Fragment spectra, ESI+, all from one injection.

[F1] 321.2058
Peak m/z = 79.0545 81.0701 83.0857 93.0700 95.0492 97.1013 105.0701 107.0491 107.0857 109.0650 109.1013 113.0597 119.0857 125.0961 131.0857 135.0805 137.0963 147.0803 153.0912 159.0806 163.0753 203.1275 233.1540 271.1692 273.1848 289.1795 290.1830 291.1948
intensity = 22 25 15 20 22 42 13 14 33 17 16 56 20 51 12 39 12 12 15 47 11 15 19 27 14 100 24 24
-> Likely formula C19H28O4 ([M+H]+, ion C19H29O4+). Confidence 0.92. Retention 5.1 min.
Peak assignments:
79.0545 = C6H7+
81.0701 = C6H9+
83.0857 = C6H11+
93.0700 = C7H9+
95.0492 = C6H7O+
97.1013 = C7H13+
105.0701 = C8H9+
107.0491 = C7H7O+
107.0857 = C8H11+
109.0650 = C7H9O+
109.1013 = C8H13+
113.0597 = C6H9O2+
119.0857 = C9H11+
125.0961 = C8H13O+
131.0857 = C10H11+
135.0805 = C9H11O+
137.0963 = C9H13O+
147.0803 = C10H11O+
153.0912 = C9H13O2+
159.0806 = C11H11O+
163.0753 = C10H11O2+
203.1275 = C10H19O4+
233.1540 = C15H21O2+ (loss of C4H8O2)
271.1692 = C18H23O2+ (loss of CH6O2)
273.1848 = C18H25O2+ (loss of CH4O2)
289.1795 = C18H25O3+ (loss of CH4O)
291.1948 = C18H27O3+ (loss of CH2O)

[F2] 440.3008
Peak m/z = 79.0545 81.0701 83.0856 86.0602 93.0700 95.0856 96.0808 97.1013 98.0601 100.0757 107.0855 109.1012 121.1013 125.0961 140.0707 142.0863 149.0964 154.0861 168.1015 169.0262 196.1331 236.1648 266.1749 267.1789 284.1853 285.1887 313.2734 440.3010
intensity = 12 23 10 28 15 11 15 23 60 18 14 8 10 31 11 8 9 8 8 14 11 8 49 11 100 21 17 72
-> Formula C24H41NO6 ([M+H]+), rings plus double bonds: 5. No structure assigned. Retention 5.4 min.
Peak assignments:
79.0545 = C6H7+
81.0701 = C6H9+
83.0856 = C6H11+
86.0602 = C4H8NO+
93.0700 = C7H9+
95.0856 = C7H11+
96.0808 = C6H10N+
97.1013 = C7H13+
98.0601 = C5H8NO+
100.0757 = C5H10NO+
107.0855 = C8H11+
109.1012 = C8H13+
121.1013 = C9H13+
125.0961 = C8H13O+
140.0707 = C7H10NO2+
142.0863 = C7H12NO2+
149.0964 = C10H13O+
154.0861 = C8H12NO2+
168.1015 = C9H14NO2+
196.1331 = C11H18NO2+
236.1648 = C14H22NO2+
266.1749 = C15H24NO3+
284.1853 = C15H26NO4+
313.2734 = C19H37O3+
440.3010 = precursor

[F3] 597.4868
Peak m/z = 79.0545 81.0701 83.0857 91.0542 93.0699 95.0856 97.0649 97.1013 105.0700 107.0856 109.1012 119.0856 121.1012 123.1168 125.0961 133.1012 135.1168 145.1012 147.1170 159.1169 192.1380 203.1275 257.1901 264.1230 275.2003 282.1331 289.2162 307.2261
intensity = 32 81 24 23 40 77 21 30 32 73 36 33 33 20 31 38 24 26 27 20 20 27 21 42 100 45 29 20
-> Composition C39H65O4+; not identified further. Class: Glycerolipids. Confidence 1.00. Retention 6.2 min.
Peak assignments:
79.0545 = C6H7+
81.0701 = C6H9+
83.0857 = C6H11+
91.0542 = C7H7+
93.0699 = C7H9+
95.0856 = C7H11+
97.0649 = C6H9O+
97.1013 = C7H13+
105.0700 = C8H9+
107.0856 = C8H11+
109.1012 = C8H13+
119.0856 = C9H11+
121.1012 = C9H13+
123.1168 = C9H15+
125.0961 = C8H13O+
133.1012 = C10H13+
135.1168 = C10H15+
145.1012 = C11H13+
147.1170 = C11H15+
159.1169 = C12H15+
203.1275 = C10H19O4+
257.1901 = C18H25O+
275.2003 = C18H27O2+
289.2162 = C19H29O2+
307.2261 = C19H31O3+

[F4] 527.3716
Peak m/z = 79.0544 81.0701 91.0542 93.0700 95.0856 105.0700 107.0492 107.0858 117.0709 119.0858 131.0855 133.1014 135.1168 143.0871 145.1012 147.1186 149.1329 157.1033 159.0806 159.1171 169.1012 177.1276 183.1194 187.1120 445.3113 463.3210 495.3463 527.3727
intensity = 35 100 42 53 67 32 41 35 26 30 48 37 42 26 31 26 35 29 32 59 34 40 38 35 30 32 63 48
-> Composition C33H51O5+; not identified further. Confidence 0.93. Retention 5.9 min.
Peak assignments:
79.0544 = C6H7+
81.0701 = C6H9+
91.0542 = C7H7+
93.0700 = C7H9+
95.0856 = C7H11+
105.0700 = C8H9+
107.0492 = C7H7O+
107.0858 = C8H11+
117.0709 = C9H9+
119.0858 = C9H11+
131.0855 = C10H11+
133.1014 = C10H13+
135.1168 = C10H15+
145.1012 = C11H13+
149.1329 = C11H17+
159.0806 = C11H11O+
159.1171 = C12H15+
169.1012 = C13H13+
177.1276 = C12H17O+
187.1120 = C13H15O+
445.3113 = C31H41O2+ (loss of C2H10O3)
463.3210 = C31H43O3+ (loss of C2H8O2)
495.3463 = C32H47O4+ (loss of CH4O)
527.3727 = precursor

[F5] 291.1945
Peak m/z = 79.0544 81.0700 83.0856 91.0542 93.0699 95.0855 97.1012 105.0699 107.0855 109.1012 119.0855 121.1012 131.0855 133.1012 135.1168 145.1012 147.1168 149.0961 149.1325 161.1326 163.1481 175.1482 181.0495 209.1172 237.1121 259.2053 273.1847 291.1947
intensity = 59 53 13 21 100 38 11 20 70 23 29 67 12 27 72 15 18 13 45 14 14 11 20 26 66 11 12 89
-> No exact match. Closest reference: FA 18:3;O ([M+H-H2O]+ 277.2162), shifted by +13.9793 (+O -H2). (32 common, 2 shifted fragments) That gives C18H27O3+. Suggests CH2 oxidized to a carbonyl. Treat the relationship as a lead only. Retention 5.3 min.
Peak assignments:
79.0544 = C6H7+
81.0700 = C6H9+
83.0856 = C6H11+
91.0542 = C7H7+
93.0699 = C7H9+
95.0855 = C7H11+
97.1012 = C7H13+
105.0699 = C8H9+
107.0855 = C8H11+
109.1012 = C8H13+
119.0855 = C9H11+
121.1012 = C9H13+
131.0855 = C10H11+
133.1012 = C10H13+
135.1168 = C10H15+
145.1012 = C11H13+
147.1168 = C11H15+
149.0961 = C10H13O+
149.1325 = C11H17+
161.1326 = C12H17+
163.1481 = C12H19+
175.1482 = C13H19+
273.1847 = C18H25O2+ (loss of H2O)
291.1947 = precursor

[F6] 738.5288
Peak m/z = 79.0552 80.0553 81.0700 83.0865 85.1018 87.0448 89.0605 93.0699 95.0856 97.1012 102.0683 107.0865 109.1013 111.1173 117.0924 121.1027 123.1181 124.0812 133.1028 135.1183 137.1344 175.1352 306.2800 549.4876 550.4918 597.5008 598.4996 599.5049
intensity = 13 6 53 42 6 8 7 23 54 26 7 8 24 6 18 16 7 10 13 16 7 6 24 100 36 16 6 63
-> Formula only (level 4): ion C38H77NO10P+; adduct uncertain. Retention 6.2 min.
Peak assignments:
79.0552 = C6H7+
81.0700 = C6H9+
83.0865 = C6H11+
85.1018 = C6H13+
87.0448 = C4H7O2+
93.0699 = C7H9+
95.0856 = C7H11+
97.1012 = C7H13+
107.0865 = C8H11+
109.1013 = C8H13+
111.1173 = C8H15+
123.1181 = C9H15+
306.2800 = C20H36NO+
549.4876 = C35H65O4+
597.5008 = C36H70O4P+
598.4996 = C35H69NO4P+

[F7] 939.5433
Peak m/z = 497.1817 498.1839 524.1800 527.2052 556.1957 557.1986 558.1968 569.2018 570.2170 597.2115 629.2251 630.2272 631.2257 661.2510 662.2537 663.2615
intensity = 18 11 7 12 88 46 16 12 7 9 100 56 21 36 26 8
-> Unknown. Retention 6.1 min.

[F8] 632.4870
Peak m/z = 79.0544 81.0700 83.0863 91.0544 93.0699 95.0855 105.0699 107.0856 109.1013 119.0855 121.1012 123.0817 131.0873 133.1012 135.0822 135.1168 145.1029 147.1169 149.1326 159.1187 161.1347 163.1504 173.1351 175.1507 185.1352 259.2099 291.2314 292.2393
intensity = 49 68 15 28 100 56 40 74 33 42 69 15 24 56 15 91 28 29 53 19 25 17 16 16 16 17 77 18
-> Formula C38H65NO6 ([M+H]+), rings plus double bonds: 7. No structure assigned. Retention 6.3 min.
Peak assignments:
79.0544 = C6H7+
81.0700 = C6H9+
83.0863 = C6H11+
91.0544 = C7H7+
93.0699 = C7H9+
95.0855 = C7H11+
105.0699 = C8H9+
107.0856 = C8H11+
109.1013 = C8H13+
119.0855 = C9H11+
121.1012 = C9H13+
123.0817 = C8H11O+
133.1012 = C10H13+
135.1168 = C10H15+
147.1169 = C11H15+
149.1326 = C11H17+
291.2314 = C19H31O2+
292.2393 = C19H32O2+•

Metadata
Sample origin: Zea mays
Mass spectrometer: Q-Exactive
Preparation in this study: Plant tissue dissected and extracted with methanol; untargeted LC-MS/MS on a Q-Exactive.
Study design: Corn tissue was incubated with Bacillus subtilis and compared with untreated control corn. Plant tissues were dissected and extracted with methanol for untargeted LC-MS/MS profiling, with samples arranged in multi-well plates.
Extract: methanol
Treatment: untreated control
Material: corn plant tissue
Study: Corn-Bacillus Interaction V
